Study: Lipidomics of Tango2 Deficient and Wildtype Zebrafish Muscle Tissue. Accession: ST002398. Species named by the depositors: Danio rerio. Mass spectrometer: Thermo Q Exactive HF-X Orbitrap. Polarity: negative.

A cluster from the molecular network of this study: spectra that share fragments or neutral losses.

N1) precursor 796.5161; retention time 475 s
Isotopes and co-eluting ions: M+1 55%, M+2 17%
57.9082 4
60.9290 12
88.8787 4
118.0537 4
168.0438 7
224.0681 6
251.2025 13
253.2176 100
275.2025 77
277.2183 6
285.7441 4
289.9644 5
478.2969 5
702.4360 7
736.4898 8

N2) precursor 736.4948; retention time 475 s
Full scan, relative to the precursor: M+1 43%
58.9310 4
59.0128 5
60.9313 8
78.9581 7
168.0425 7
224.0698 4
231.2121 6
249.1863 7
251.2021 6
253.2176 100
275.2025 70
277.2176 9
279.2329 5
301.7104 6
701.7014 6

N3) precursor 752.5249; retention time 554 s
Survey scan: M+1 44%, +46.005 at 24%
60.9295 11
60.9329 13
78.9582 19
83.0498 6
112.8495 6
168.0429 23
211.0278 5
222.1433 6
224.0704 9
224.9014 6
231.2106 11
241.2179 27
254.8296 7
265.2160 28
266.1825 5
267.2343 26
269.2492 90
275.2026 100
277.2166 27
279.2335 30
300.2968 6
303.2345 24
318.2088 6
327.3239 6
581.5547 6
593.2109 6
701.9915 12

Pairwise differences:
N2 to N1: +60.0213, +C2H4O2
N2 to N3: +16.0302, +CH4

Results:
N2: Ion C41H71NO8P-, likely [M-H]- of C41H72NO8P; structure open.
N1: Ion C43H75NO10P-, likely [M+HCOO]- of C42H74NO8P; structure open.
N3: Ion C42H75NO8P-, likely [M-H]- of C42H76NO8P; structure open.
